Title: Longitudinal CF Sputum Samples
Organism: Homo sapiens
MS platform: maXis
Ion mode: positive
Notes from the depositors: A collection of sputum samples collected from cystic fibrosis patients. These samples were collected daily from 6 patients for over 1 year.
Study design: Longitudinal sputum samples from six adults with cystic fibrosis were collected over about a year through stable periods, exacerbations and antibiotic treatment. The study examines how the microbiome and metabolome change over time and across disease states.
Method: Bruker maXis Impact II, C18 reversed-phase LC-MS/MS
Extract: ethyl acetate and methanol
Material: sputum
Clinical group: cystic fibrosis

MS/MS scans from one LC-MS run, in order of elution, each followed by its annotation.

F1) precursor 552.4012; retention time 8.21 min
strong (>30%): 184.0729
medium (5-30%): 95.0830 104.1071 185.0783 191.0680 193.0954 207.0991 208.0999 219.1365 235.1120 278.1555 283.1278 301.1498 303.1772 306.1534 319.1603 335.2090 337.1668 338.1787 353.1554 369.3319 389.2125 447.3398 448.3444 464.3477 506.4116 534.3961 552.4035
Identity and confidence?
Assigned ions: 464.3477 C24H51NO5P+, 219.1365 C14H19O2+, 104.1071 C5H14NO+. Fragments are those of a lysophosphatidylcholine. Mass fits LPC 20:0, C28H58NO7P, as [M+H]+.

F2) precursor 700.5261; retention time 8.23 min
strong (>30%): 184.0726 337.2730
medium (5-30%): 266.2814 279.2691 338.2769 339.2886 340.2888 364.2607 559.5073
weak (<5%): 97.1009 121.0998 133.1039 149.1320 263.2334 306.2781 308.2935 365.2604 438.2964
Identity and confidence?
Fragments: 559.5073 C37H67O3+, 339.2886 C21H39O3+, 337.2730 C21H37O3+. Composition C39H75NO7P+; not identified further.

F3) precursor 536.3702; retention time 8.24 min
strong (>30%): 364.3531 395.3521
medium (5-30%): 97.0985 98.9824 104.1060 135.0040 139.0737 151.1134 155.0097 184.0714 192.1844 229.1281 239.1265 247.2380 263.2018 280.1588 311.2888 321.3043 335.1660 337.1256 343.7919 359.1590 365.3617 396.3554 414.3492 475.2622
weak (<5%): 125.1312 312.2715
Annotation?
Fragments: 395.3521 C25H47O3+, 155.0097 C3H8O5P+, 104.1060 C5H14NO+. Composition C27H55NO7P+; not identified further.

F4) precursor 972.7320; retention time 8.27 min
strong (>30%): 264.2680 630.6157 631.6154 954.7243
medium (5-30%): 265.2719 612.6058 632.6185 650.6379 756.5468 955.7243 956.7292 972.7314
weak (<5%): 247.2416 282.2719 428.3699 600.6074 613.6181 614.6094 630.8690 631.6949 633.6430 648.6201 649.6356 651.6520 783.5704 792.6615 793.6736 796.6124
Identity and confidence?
Fragment formulas: 954.7243 C54H100NO12+, 630.6157 C42H80NO2+, 612.6058 C42H78NO+, 264.2680 C18H34N+. Likely formula C54H101NO13 ([M+H]+, ion C54H102NO13+). Class: Sphingolipids.

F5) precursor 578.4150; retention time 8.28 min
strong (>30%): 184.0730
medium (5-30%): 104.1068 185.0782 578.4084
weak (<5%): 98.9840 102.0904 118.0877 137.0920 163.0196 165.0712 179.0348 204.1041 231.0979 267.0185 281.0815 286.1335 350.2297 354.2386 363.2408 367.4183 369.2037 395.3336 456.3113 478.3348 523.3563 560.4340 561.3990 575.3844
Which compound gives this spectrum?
Fragment formulas: 369.2037 C16H34O7P+, 104.1068 C5H14NO+. [M+H]+ of LPC 22:1, C30H60NO7P (rule-based lipid annotation).
